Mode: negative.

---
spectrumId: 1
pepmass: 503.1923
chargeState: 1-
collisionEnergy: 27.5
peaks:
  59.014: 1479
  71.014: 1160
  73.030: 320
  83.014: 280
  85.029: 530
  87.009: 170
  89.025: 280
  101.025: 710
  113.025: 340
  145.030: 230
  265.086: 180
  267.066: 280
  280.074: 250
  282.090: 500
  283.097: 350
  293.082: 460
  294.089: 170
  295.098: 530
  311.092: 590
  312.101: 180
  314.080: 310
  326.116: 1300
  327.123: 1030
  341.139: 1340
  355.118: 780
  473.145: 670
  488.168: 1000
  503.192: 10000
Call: Ion C26H31O10-, likely [M-H]- of C26H32O10; structure open.
Peaks:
  503.192 = precursor
  326.116 = C19H18O5-•
  314.080 = C17H14O6-•
  312.101 = C18H16O5-•
  295.098 = C18H15O4-
  293.082 = C18H13O4-
  282.090 = C17H14O4-•
  280.074 = C17H12O4-•
  267.066 = C16H11O4-
  145.030 = C9H5O2-
  113.025 = C5H5O3-
  101.025 = C4H5O3-
  89.025 = C3H5O3-
  87.009 = C3H3O3-
  85.029 = C4H5O2-
  83.014 = C4H3O2-
  73.030 = C3H5O2-
  71.014 = C3H3O2-
  59.014 = C2H3O2-

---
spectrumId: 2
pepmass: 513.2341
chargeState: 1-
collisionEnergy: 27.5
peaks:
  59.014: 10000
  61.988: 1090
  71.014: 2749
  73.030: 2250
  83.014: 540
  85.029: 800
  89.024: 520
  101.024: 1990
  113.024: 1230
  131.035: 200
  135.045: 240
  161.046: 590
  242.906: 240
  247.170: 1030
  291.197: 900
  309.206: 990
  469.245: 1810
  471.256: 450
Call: The ion is C25H37O11-.
Peaks:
  469.245 = C24H37O9- loss of CO2
  291.197 = C18H27O3-
  161.046 = C6H9O5-
  113.024 = C5H5O3-
  101.024 = C4H5O3-
  89.024 = C3H5O3-
  85.029 = C4H5O2-
  83.014 = C4H3O2-
  73.030 = C3H5O2-
  71.014 = C3H3O2-
  59.014 = C2H3O2-

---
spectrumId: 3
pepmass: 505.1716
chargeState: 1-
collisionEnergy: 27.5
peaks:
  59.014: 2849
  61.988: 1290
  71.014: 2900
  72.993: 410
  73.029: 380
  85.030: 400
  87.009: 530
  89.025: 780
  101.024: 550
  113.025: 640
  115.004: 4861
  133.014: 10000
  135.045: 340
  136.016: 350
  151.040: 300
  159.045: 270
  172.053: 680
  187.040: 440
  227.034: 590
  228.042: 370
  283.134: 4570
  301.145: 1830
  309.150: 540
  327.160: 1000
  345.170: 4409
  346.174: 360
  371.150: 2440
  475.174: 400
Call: The ion is C25H29O11-.
Peaks:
  371.150 = C21H23O6-
  309.150 = C20H21O3-
  301.145 = C18H21O4-
  283.134 = C18H19O3-
  187.040 = C11H7O3-
  133.014 = C4H5O5-
  115.004 = C4H3O4-
  113.025 = C5H5O3-
  101.024 = C4H5O3-
  89.025 = C3H5O3-
  87.009 = C3H3O3-
  85.030 = C4H5O2-
  72.993 = C2HO3-
  71.014 = C3H3O2-
  59.014 = C2H3O2-

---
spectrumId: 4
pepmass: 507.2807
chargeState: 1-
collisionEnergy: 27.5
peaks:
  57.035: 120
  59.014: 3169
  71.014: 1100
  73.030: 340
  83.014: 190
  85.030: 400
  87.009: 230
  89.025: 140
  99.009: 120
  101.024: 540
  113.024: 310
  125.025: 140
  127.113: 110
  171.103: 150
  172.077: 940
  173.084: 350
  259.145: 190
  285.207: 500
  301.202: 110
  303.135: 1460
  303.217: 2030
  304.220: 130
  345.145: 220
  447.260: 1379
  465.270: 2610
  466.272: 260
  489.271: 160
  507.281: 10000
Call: The ion is C24H43O11-.
Peaks:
  507.281 = precursor
  489.271 = C24H41O10- loss of H2O
  447.260 = C22H39O9- loss of C2H4O2
  303.217 = C16H31O5-
  285.207 = C16H29O4-
  171.103 = C9H15O3-
  125.025 = C6H5O3-
  113.024 = C5H5O3-
  101.024 = C4H5O3-
  89.025 = C3H5O3-
  87.009 = C3H3O3-
  85.030 = C4H5O2-
  83.014 = C4H3O2-
  73.030 = C3H5O2-
  71.014 = C3H3O2-
  59.014 = C2H3O2-

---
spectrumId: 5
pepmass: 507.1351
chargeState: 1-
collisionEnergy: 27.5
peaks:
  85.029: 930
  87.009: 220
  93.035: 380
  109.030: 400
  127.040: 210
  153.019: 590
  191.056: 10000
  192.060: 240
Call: Best ion formula, uncertain: C20H27O15-.
Peaks:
  191.056 = C7H11O6-
  153.019 = C7H5O4-
  109.030 = C6H5O2-
  85.029 = C4H5O2-

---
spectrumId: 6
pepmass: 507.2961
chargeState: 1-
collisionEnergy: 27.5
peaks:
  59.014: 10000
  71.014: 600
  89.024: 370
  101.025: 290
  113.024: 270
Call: Ion C28H43O8-, likely [M-H]- of C28H44O8; structure open. Likely class: Prenol lipids.
Peaks:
  71.014 = C3H3O2-
  59.014 = C2H3O2-

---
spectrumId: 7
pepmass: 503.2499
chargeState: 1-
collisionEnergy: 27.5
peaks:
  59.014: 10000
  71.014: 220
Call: The ion is C24H39O11-. Likely class: Prenol lipids.
Peaks:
  59.014 = C2H3O2-

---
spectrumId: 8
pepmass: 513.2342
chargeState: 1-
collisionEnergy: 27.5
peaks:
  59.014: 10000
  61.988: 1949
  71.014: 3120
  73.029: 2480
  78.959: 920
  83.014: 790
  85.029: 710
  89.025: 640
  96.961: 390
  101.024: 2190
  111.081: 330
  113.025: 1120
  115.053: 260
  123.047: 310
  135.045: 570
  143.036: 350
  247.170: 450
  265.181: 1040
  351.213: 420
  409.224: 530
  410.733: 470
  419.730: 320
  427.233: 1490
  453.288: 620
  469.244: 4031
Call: The ion is C25H37O11-.
Peaks:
  409.224 = C22H33O7-
  265.181 = C16H25O3-
  247.170 = C16H23O2-
  135.045 = C8H7O2-
  113.025 = C5H5O3-
  101.024 = C4H5O3-
  89.025 = C3H5O3-
  85.029 = C4H5O2-
  83.014 = C4H3O2-
  73.029 = C3H5O2-
  71.014 = C3H3O2-
  59.014 = C2H3O2-

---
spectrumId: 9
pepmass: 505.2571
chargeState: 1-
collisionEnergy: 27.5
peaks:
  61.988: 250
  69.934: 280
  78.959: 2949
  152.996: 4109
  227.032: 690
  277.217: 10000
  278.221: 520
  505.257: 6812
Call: lysophosphatidylglycerol; LPG 18:3; C24H43O9P; [M-H]-.
Peaks:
  505.257 = precursor
  277.217 = C18H29O2-
  227.032 = C6H12O7P-
  152.996 = C3H6O5P-
  78.959 = O3P-

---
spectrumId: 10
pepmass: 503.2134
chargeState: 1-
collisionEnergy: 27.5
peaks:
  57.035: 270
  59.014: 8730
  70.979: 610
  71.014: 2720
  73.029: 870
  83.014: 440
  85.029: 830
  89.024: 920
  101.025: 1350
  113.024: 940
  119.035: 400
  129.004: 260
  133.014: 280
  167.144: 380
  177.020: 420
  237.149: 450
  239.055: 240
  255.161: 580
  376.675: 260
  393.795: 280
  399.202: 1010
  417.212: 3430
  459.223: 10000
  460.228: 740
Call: Ion C23H35O12-, likely [M-H]- of C23H36O12; structure open.
Peaks:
  459.223 = C22H35O10- loss of CO2
  255.161 = C14H23O4-
  177.020 = C9H5O4-
  119.035 = C4H7O4-
  113.024 = C5H5O3-
  101.025 = C4H5O3-
  89.024 = C3H5O3-
  85.029 = C4H5O2-
  83.014 = C4H3O2-
  73.029 = C3H5O2-
  71.014 = C3H3O2-
  59.014 = C2H3O2-

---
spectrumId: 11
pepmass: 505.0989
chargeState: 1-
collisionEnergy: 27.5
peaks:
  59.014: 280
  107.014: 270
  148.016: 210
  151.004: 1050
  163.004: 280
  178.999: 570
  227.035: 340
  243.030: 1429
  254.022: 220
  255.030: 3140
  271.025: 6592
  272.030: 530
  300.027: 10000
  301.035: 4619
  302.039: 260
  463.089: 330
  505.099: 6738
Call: Quercetin-3-O-glucosyl-6''-acetate, C23H22O13, [M-H]-, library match (level 2). SMILES CC(=O)OCC1OC(Oc2c(-c3ccc(O)c(O)c3)oc3cc(O)cc(O)c3c2=O)C(O)C(O)C1O No standard was run, so an isomer is possible.
Peaks:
  505.099 = precursor
  300.027 = C15H8O7-•
  243.030 = C13H7O5-
  227.035 = C13H7O4-

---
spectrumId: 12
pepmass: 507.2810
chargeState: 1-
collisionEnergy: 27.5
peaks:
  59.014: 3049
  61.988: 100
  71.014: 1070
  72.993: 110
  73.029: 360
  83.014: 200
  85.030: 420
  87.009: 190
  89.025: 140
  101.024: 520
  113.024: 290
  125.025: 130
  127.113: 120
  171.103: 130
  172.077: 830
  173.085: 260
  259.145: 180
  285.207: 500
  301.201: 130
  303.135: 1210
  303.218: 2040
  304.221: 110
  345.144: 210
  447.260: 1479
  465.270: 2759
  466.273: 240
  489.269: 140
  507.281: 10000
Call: The ion is C24H43O11-.
Peaks:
  507.281 = precursor
  465.270 = C22H41O10- loss of C2H2O
  447.260 = C22H39O9- loss of C2H4O2
  303.218 = C16H31O5-
  285.207 = C16H29O4-
  171.103 = C9H15O3-
  125.025 = C6H5O3-
  113.024 = C5H5O3-
  101.024 = C4H5O3-
  89.025 = C3H5O3-
  87.009 = C3H3O3-
  85.030 = C4H5O2-
  83.014 = C4H3O2-
  73.029 = C3H5O2-
  71.014 = C3H3O2-
  59.014 = C2H3O2-

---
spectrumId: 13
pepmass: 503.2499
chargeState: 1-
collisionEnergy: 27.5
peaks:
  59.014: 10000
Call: The ion is C24H39O11-.
Peaks:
  59.014 = C2H3O2-

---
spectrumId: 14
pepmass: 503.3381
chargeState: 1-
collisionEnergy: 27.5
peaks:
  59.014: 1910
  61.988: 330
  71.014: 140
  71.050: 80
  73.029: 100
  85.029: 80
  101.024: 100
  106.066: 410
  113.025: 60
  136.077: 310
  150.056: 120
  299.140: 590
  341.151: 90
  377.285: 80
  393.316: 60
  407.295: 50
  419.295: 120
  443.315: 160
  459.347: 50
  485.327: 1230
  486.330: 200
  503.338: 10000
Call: The ion is C30H47O6-.
Peaks:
  503.338 = precursor
  485.327 = C30H45O5- loss of H2O
  377.285 = C27H37O-
  101.024 = C4H5O3-
  85.029 = C4H5O2-
  73.029 = C3H5O2-
  71.050 = C4H7O-
  71.014 = C3H3O2-
  59.014 = C2H3O2-

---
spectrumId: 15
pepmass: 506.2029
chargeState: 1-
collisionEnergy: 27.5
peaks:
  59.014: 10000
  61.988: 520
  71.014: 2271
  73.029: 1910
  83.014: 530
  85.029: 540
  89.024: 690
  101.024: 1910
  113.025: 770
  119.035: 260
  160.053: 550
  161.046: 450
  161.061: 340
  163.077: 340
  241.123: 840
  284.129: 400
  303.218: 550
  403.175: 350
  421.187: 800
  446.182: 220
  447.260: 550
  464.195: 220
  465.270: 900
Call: Ion C25H32NO10-, likely [M-H]- of C25H33NO10; structure open.
Peaks:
  421.187 = C22H29O8- loss of C3H3NO2
  284.129 = C17H18NO3-
  241.123 = C16H17O2-
  161.046 = C6H9O5-
  113.025 = C5H5O3-
  101.024 = C4H5O3-
  89.024 = C3H5O3-
  85.029 = C4H5O2-
  83.014 = C4H3O2-
  73.029 = C3H5O2-
  71.014 = C3H3O2-
  59.014 = C2H3O2-

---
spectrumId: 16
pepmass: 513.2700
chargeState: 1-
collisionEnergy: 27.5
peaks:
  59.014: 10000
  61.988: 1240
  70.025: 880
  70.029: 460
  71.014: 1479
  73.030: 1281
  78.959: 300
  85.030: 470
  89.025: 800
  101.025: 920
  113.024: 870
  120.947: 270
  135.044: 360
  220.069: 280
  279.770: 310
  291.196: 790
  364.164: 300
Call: The ion is C26H41O10-.
Peaks:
  113.024 = C5H5O3-
  101.025 = C4H5O3-
  89.025 = C3H5O3-
  85.030 = C4H5O2-
  73.030 = C3H5O2-
  71.014 = C3H3O2-
  59.014 = C2H3O2-

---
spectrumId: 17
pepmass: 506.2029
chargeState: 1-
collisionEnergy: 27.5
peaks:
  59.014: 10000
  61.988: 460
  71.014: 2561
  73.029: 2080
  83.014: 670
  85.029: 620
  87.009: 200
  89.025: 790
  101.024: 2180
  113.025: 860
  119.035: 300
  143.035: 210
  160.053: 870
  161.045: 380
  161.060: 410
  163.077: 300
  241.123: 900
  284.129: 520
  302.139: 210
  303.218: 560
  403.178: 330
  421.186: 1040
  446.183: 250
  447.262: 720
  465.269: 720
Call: Ion C25H32NO10-, likely [M-H]- of C25H33NO10; structure open.
Peaks:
  284.129 = C17H18NO3-
  241.123 = C16H17O2-
  161.060 = C10H9O2-
  113.025 = C5H5O3-
  101.024 = C4H5O3-
  89.025 = C3H5O3-
  85.029 = C4H5O2-
  83.014 = C4H3O2-
  73.029 = C3H5O2-
  71.014 = C3H3O2-
  59.014 = C2H3O2-

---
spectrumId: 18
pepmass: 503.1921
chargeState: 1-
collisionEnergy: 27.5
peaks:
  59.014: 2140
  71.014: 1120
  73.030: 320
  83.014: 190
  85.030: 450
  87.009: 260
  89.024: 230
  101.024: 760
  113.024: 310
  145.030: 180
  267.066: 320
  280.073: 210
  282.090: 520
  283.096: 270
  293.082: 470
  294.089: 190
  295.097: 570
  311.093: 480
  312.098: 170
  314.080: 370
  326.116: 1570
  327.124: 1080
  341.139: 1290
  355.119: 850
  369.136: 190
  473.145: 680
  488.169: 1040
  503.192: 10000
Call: Ion C26H31O10-, likely [M-H]- of C26H32O10; structure open.
Peaks:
  503.192 = precursor
  488.169 = C25H28O10-•
  369.136 = C21H21O6-
  355.119 = C20H19O6-
  327.124 = C19H19O5-
  326.116 = C19H18O5-•
  314.080 = C17H14O6-•
  311.093 = C18H15O5-
  295.097 = C18H15O4-
  293.082 = C18H13O4-
  282.090 = C17H14O4-•
  267.066 = C16H11O4-
  145.030 = C9H5O2-
  113.024 = C5H5O3-
  101.024 = C4H5O3-
  89.024 = C3H5O3-
  87.009 = C3H3O3-
  85.030 = C4H5O2-
  83.014 = C4H3O2-
  73.030 = C3H5O2-
  71.014 = C3H3O2-
  59.014 = C2H3O2-

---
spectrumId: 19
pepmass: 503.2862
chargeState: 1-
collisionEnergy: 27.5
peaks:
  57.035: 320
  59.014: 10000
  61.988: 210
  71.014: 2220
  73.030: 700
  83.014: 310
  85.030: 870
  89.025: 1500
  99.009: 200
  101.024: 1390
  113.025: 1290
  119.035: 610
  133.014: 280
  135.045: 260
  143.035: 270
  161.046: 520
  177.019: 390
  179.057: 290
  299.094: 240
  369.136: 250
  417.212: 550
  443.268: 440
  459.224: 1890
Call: Precursor ion composition C25H43O10-; no structure assigned.
Peaks:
  459.224 = C22H35O10- loss of C3H8
  161.046 = C6H9O5-
  119.035 = C4H7O4-
  113.025 = C5H5O3-
  101.024 = C4H5O3-
  89.025 = C3H5O3-
  85.030 = C4H5O2-
  73.030 = C3H5O2-
  71.014 = C3H3O2-
  59.014 = C2H3O2-

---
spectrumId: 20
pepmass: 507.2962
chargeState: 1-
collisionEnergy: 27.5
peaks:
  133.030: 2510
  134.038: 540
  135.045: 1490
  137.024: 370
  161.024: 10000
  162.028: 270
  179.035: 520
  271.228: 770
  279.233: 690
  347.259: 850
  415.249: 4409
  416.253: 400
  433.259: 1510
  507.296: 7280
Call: The ion is C28H43O8-.
Peaks:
  507.296 = precursor
  415.249 = C25H35O5- loss of C3H8O3
  347.259 = C22H35O3-
  279.233 = C18H31O2-
  271.228 = C16H31O3-
  179.035 = C9H7O4-
  161.024 = C9H5O3-
  135.045 = C8H7O2-
  133.030 = C8H5O2-

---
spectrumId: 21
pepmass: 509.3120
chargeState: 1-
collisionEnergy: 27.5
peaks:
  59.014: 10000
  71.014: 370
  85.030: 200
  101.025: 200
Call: The ion is C28H45O8-.
Peaks:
  59.014 = C2H3O2-

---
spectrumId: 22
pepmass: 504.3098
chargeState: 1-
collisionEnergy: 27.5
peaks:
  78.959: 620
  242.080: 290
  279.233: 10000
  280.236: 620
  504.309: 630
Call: Ion C25H47NO7P-, likely [M-H]- of C25H48NO7P; structure open.
Peaks:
  504.309 = precursor
  279.233 = C18H31O2-
  78.959 = O3P-
Possible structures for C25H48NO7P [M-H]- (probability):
  CCCCCC=CCC=CCCCCCCCC(=O)OCC(O)COP(=O)(O)OCCN(C)C (in silico) 0.13
  CCCCCC=CCC=CCCCCCCCC(=O)OC(CO)COP(=O)(O)OCCN(C)C 0.13
  other 0.74

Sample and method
Species named by the depositors: Adiantum capillus-veneris
Instrument: Q Exactive
Project: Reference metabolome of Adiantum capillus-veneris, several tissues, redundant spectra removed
